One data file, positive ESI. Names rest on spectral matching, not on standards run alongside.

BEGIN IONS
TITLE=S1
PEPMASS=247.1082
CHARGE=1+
91.0544 100 C7H7+ benzyl/tropylium
129.0660 77 C5H9N2O2+ from *NC1CCC(=O)NC1=O
84.0447 40 C4H6NO+
136.0759 26 C8H10NO+ from *NC(=O)Cc1ccccc1
130.0500 7
END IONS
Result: Neutral formula C13H14N2O3 ([M+H]+); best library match Antineoplaston A10, SMILES O=C1CCC(NC(=O)Cc2ccccc2)C(=O)N1. RT 74 s.

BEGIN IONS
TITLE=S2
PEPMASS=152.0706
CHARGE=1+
110.0602 100 C6H8NO+
152.0707 90 C8H10NO2+ (precursor)
134.0601 33 C8H8NO+
95.0129 33 C5H3O2+
107.0493 29 C7H7O+
93.0701 23 C7H9+
123.0806 22
107.0857 20
109.0649 15 C7H9O+
111.9686 15
111.0441 13 C6H7O2+
81.0701 13 C6H9+
79.0545 13 C6H7+
135.0443 12 C8H7O2+
END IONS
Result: The ion is C8H10NO2+. (p = 1.00). RT 85 s.

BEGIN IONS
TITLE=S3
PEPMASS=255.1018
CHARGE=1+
209.0965 100 C15H13O+
105.0337 66 C7H5O+
255.1014 13 C16H15O3+ (precursor)
177.0548 13 C10H9O3+
210.0994 6
232.9285 5
194.0731 4
END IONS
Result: [M+H]+ of C16H14O3. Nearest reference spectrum Ketoprofen, CC(C(=O)O)c1cccc(C(=O)c2ccccc2)c1; the fit is partial, so an isomer is as likely. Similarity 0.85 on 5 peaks. RT 68 s.

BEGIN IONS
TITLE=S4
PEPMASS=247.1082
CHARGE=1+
91.0544 100 C7H7+ benzyl/tropylium
129.0660 76 C5H9N2O2+ from *NC1CCC(=O)NC1=O
84.0446 44 C4H6NO+
136.0759 26 C8H10NO+ from *NC(=O)Cc1ccccc1
130.0501 7
END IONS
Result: Level 2: Antineoplaston A10 | C13H14N2O3 | [M+H]+ | O=C1CCC(NC(=O)Cc2ccccc2)C(=O)N1 Regioisomers cannot be ruled out by MS2. Belongs to Organic acids and derivatives > Carboxylic acids and derivatives. RT 64 s.

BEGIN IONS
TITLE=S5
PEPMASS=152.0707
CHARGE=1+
110.0602 100 C6H8NO+
152.0707 79 C8H10NO2+ (precursor)
134.0601 32 C8H8NO+
95.0129 28 C5H3O2+
107.0493 26 C7H7O+
123.0806 20
93.0700 18 C7H9+
107.0856 16
111.9685 15
109.0650 14 C7H9O+
79.0545 12 C6H7+
111.0441 12 C6H7O2+
135.0442 12 C8H7O2+
81.0701 11 C6H9+
END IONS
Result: The ion is C8H10NO2+. (p = 1.00). RT 96 s.

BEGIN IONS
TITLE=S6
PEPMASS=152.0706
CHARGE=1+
110.0603 100 C6H8NO+
152.0708 81 C8H10NO2+ (precursor)
134.0603 34 C8H8NO+
107.0493 33 C7H7O+
95.0129 26 C5H3O2+
107.0857 21
123.0806 18
93.0700 18 C7H9+
109.0650 17 C7H9O+
135.0444 14 C8H7O2+
111.0443 12 C6H7O2+
79.0546 12 C6H7+
81.0702 12 C6H9+
105.0701 11
END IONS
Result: The ion is C8H10NO2+. (p = 1.00). RT 75 s.

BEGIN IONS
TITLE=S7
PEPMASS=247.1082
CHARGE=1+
91.0544 100 C7H7+ benzyl/tropylium
129.0660 79 C5H9N2O2+ from *NC1CCC(=O)NC1=O
84.0446 43 C4H6NO+
136.0759 27 C8H10NO+ from *NC(=O)Cc1ccccc1
130.0501 7
END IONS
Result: Antineoplaston A10, C13H14N2O3, [M+H]+, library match (level 2). SMILES O=C1CCC(NC(=O)Cc2ccccc2)C(=O)N1. (Organic acids and derivatives > Carboxylic acids and derivatives). RT 85 s.

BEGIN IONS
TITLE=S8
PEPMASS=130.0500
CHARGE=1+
84.0447 100 C4H6NO+
87.0043 56
130.0505 17 C5H8NO3+ (precursor)
113.9639 16
103.0544 14
97.0078 11
88.9527 8
96.0095 7
55.0549 7 C4H7+
END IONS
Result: The ion is C5H8NO3+. Likely class: Carboxylic acids and derivatives. Possibly formed in the source. (p = 0.97). RT 71 s.

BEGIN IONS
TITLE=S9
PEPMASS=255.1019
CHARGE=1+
209.0964 100 C15H13O+
105.0337 74 C7H5O+ benzoyl
255.1014 14 C16H15O3+ (precursor)
177.0548 11 C10H9O3+ from *C(=O)c1cccc(C(C)C(=O)O)c1
210.0995 6
232.9282 6
194.0726 5
250.9388 4
END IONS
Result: Neutral formula C16H14O3 ([M+H]+); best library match Ketoprofen, SMILES CC(C(=O)O)c1cccc(C(=O)c2ccccc2)c1. (Benzenoids > Benzene and substituted derivatives). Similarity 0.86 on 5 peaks. RT 78 s.

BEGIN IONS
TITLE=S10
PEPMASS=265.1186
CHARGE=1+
130.0500 100 C5H8NO3+ from *C(CCC(N)=O)C(=O)O
84.0446 22 C4H6NO+
91.0544 17 C7H7+ benzyl/tropylium
136.0759 16 C8H10NO+ from *NC(=O)Cc1ccccc1
129.0660 12 C5H9N2O2+
147.0766 12 C5H11N2O3+ from *NC(CCC(N)=O)C(=O)O
151.0756 5
83.0606 5 C4H7N2+
198.0508 4
END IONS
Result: Neutral formula C13H16N2O4 ([M+H]+); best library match Phenylacetylglutamine, SMILES C(=O)(Cc1ccccc1)NC(CCC(N)=O)C(=O)O. (Organic acids and derivatives > Carboxylic acids and derivatives). RT 106 s.

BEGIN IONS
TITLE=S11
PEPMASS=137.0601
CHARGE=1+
91.0544 100 C7H7+
137.0600 59 C8H9O2+ (precursor)
81.0701 23 C6H9+
109.0650 22 C7H9O+
92.0577 15
120.0446 11
122.0363 9
67.0547 8 C5H7+
128.9510 8
93.0701 8 C7H9+
95.0857 8
114.9712 8
79.0546 7 C6H7+
105.0337 6 C7H5O+
END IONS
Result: The ion is C8H9O2+. Possibly formed in the source. (p = 1.00). RT 80 s.

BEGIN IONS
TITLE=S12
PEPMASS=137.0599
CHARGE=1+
91.0544 100 C7H7+
137.0601 50 C8H9O2+ (precursor)
81.0702 24 C6H9+
109.0650 23 C7H9O+
92.0576 14
120.0446 13
128.9510 11
95.0857 9
67.0547 9 C5H7+
93.0700 8 C7H9+
114.9711 8
79.0545 8 C6H7+
55.9350 7
122.0364 7
END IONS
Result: The ion is C8H9O2+. Possibly formed in the source. (p = 1.00). RT 90 s.

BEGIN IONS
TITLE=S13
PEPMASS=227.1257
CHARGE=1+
167.0705 100 C9H11O3+
191.1068 57 C12H15O2+
151.0394 41
163.1123 32 C11H15O+
145.1014 28 C11H13+
121.1013 25 C9H13+
209.1152 25
227.1272 24 C12H19O4+ (precursor)
93.0702 23 C7H9+
173.0967 21 C12H13O+
81.0701 21 C6H9+
149.0966 21 C10H13O+
107.0492 18 C7H7O+
181.1218 15 C11H17O2+
END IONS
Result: The ion is C12H19O4+. (p = 0.92). RT 102 s.

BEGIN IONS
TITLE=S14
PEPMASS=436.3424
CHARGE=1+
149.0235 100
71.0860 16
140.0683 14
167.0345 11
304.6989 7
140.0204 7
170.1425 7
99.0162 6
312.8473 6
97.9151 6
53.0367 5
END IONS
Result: Unassigned. RT 87 s.

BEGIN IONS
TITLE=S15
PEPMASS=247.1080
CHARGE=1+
91.0544 100 C7H7+ benzyl/tropylium
129.0660 75 C5H9N2O2+ from *NC1CCC(=O)NC1=O
84.0446 42 C4H6NO+
136.0759 26 C8H10NO+ from *NC(=O)Cc1ccccc1
130.0500 6
END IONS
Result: Level 2: Antineoplaston A10 | C13H14N2O3 | [M+H]+ | O=C1CCC(NC(=O)Cc2ccccc2)C(=O)N1. RT 105 s.

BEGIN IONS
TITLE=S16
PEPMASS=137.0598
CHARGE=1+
91.0543 100 C7H7+
137.0600 42 C8H9O2+ (precursor)
81.0701 22 C6H9+
109.0649 22 C7H9O+
92.0577 16
120.0445 15
128.9508 11
93.0700 9 C7H9+
95.0856 9
67.0547 8 C5H7+
55.9349 8
114.9711 8
95.0493 7 C6H7O+
79.0545 7 C6H7+
END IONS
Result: The ion is C8H9O2+. (p = 1.00). RT 101 s.

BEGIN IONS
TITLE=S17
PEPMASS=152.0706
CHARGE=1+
110.0601 100 C6H8NO+
152.0706 75 C8H10NO2+ (precursor)
134.0600 30 C8H8NO+
95.0128 29 C5H3O2+
107.0492 23 C7H7O+
123.0805 21
93.0700 18 C7H9+
107.0857 16
111.9685 15
109.0648 12 C7H9O+
111.0441 12 C6H7O2+
135.0441 12 C8H7O2+
79.0544 11 C6H7+
81.0701 11 C6H9+
END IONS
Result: The ion is C8H10NO2+. (p = 1.00). RT 107 s.

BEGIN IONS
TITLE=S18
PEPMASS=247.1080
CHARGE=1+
91.0543 100 C7H7+ benzyl/tropylium
129.0659 76 C5H9N2O2+ from *NC1CCC(=O)NC1=O
84.0446 44 C4H6NO+
136.0758 26 C8H10NO+ from *NC(=O)Cc1ccccc1
130.0500 7
END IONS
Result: Putatively Antineoplaston A10 (C13H14N2O3, [M+H]+): O=C1CCC(NC(=O)Cc2ccccc2)C(=O)N1. RT 95 s.

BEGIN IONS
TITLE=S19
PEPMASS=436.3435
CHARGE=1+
149.0233 100 C8H5O3+
71.0860 15 C5H11+
140.0682 13
57.0705 8 C4H9+
167.0338 8 C8H7O4+
383.7923 8
100.0018 6
119.9809 6
66.9606 6
END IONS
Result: Likely formula C26H42O4 ([M+NH4]+, ion C26H46NO4+). Likely class: Benzene and substituted derivatives. (p = 0.90). RT 64 s.
Candidates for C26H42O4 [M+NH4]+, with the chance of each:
  Dinonyl phthalate, CCCCCCCCCOC(=O)c1ccccc1C(=O)OCCCCCCCCC: 0.11
  Octyl decyl phthalate, CCCCCCCCCCOC(=O)c1ccccc1C(=O)OCCCCCCCC: 0.05
  1-O-heptyl 2-O-undecyl benzene-1,2-dicarboxylate, CCCCCCCCCCCOC(=O)c1ccccc1C(=O)OCCCCCCC: 0.04
  bis(2-ethylheptyl) benzene-1,2-dicarboxylate, CCCCCC(CC)COC(=O)c1ccccc1C(=O)OCC(CC)CCCCC: 0.03
  not listed: 0.77

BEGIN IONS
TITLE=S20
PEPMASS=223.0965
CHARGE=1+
131.0494 100 C9H7O+
163.0756 89 C10H11O2+
137.0598 29 C8H9O2+
155.9749 23
200.9723 20
58.0657 17
119.0493 16 C8H7O+
181.0860 15 C10H13O3+
177.9566 14
149.0238 13 C8H5O3+
178.1229 13
91.0544 12 C7H7+
113.9635 12
93.0702 12 C7H9+
END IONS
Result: Likely formula C12H14O4 ([M+H]+, ion C12H15O4+). (p = 0.99). RT 79 s.
Candidates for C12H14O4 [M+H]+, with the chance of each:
  coniferyl acetate, COc1cc(C=CCOC(C)=O)ccc1O: 0.13
  not listed: 0.87

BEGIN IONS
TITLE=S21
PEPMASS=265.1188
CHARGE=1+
130.0501 100 C5H8NO3+ from *C(CCC(N)=O)C(=O)O
84.0446 21 C4H6NO+
91.0544 18 C7H7+ benzyl/tropylium
136.0760 14 C8H10NO+ from *NC(=O)Cc1ccccc1
129.0660 11 C5H9N2O2+
147.0768 10 C5H11N2O3+ from *NC(CCC(N)=O)C(=O)O
151.0758 6
83.0607 4 C4H7N2+
END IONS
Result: [M+H]+, C13H16N2O4, c1ccc(CC(=O)NC(CCC(N)=O)C(=O)O)cc1, Phenylacetylglutamine [level 2]. Belongs to Carboxylic acids and derivatives. RT 64 s.

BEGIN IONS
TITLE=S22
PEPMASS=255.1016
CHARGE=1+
209.0963 100 C15H13O+
105.0336 68 C7H5O+ benzoyl
255.1013 16 C16H15O3+ (precursor)
177.0548 12 C10H9O3+ from *C(=O)c1cccc(C(C)C(=O)O)c1
210.0992 6
194.0726 6
232.9277 5
END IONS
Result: Putatively Ketoprofen (C16H14O3, [M+H]+): CC(C(=O)O)c1cccc(C(=O)c2ccccc2)c1. Class: Benzenoids / Benzene and substituted derivatives. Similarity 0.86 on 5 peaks. RT 109 s.

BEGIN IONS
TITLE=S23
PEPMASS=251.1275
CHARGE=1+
209.1174 100 C12H17O3+
251.1252 37 C14H19O4+ (precursor)
137.0599 14 C8H9O2+
233.1173 10 C14H17O3+
153.0550 8 C8H9O3+
232.9284 7
95.0857 7 C7H11+
85.0286 7 C4H5O2+
END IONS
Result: Tentative composition C14H19O4+. Another ion of the same compound would help confirm this. (p = 0.89). RT 114 s.

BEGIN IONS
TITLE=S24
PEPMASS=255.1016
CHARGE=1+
209.0965 100 C15H13O+
105.0337 64 C7H5O+ benzoyl
255.1019 14 C16H15O3+ (precursor)
177.0549 10 C10H9O3+ from *C(=O)c1cccc(C(C)C(=O)O)c1
210.0997 7
232.9286 5
194.0723 4
END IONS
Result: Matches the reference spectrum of Ketoprofen. Formula C16H14O3, ion [M+H]+, structure CC(C(=O)O)c1cccc(C(=O)c2ccccc2)c1. Belongs to Benzenoids / Benzene and substituted derivatives. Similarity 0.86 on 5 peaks. RT 88 s.

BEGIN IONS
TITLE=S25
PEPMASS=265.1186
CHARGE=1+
130.0501 100 C5H8NO3+ from *C(CCC(N)=O)C(=O)O
84.0446 19 C4H6NO+
91.0544 16 C7H7+ benzyl/tropylium
136.0759 14 C8H10NO+ from *NC(=O)Cc1ccccc1
129.0660 11 C5H9N2O2+
147.0766 10 C5H11N2O3+ from *NC(CCC(N)=O)C(=O)O
151.0756 6
198.0511 4
83.0607 4 C4H7N2+
END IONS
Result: Level 2: Phenylacetylglutamine | C13H16N2O4 | [M+H]+ | NC(=O)CCC(NC(=O)Cc1ccccc1)C(=O)O. Compound class: Carboxylic acids and derivatives. RT 74 s.

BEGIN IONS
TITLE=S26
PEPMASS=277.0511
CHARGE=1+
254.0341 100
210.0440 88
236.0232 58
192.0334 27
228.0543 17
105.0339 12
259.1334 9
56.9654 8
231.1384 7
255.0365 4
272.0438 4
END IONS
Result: No confident match or formula. RT 74 s.

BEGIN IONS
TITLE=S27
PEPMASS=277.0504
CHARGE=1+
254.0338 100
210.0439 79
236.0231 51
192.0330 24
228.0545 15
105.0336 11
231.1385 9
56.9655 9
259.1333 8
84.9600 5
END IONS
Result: No confident match or formula. RT 94 s.

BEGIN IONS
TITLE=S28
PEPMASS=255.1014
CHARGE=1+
209.0963 100 C15H13O+
105.0336 60 C7H5O+ benzoyl
255.1012 15 C16H15O3+ (precursor)
177.0547 11 C10H9O3+ from *C(=O)c1cccc(C(C)C(=O)O)c1
210.0985 6
232.9280 6
194.0726 5
END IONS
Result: [M+H]+, C16H14O3, CC(C(=O)O)c1cccc(C(=O)c2ccccc2)c1, Ketoprofen [level 2]. Class: Benzenoids > Benzene and substituted derivatives. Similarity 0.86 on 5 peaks. RT 99 s.

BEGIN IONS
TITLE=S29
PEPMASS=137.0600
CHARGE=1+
91.0544 100 C7H7+
137.0601 51 C8H9O2+ (precursor)
81.0702 23 C6H9+
109.0650 20 C7H9O+
92.0577 18
120.0445 11
128.9510 10
95.0857 9
67.0548 9 C5H7+
114.9711 9
122.0364 8
93.0700 7 C7H9+
95.0494 7 C6H7O+
55.9351 6
END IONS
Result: The ion is C8H9O2+. Possibly formed in the source. (p = 1.00). RT 69 s.

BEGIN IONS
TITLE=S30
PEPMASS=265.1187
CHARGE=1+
130.0500 100 C5H8NO3+ from *C(CCC(N)=O)C(=O)O
84.0446 22 C4H6NO+
91.0544 16 C7H7+ benzyl/tropylium
136.0758 15 C8H10NO+ from *NC(=O)Cc1ccccc1
147.0766 12 C5H11N2O3+ from *NC(CCC(N)=O)C(=O)O
129.0660 11 C5H9N2O2+
151.0757 6
83.0606 4 C4H7N2+
198.0508 4
END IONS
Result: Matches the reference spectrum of Phenylacetylglutamine. Formula C13H16N2O4, ion [M+H]+, structure NC(=O)CCC(NC(=O)Cc1ccccc1)C(=O)O. (Organic acids and derivatives / Carboxylic acids and derivatives). RT 85 s.

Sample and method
MS platform: Q Exactive
Study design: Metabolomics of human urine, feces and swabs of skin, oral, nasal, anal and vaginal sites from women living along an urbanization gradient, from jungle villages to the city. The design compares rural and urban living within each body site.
Sample metadata: run type: blank; method: C18 positive ESI, Q Exactive
Title: Amerindians UrbanizationGradient
Tags: feces, urine, skin, urban
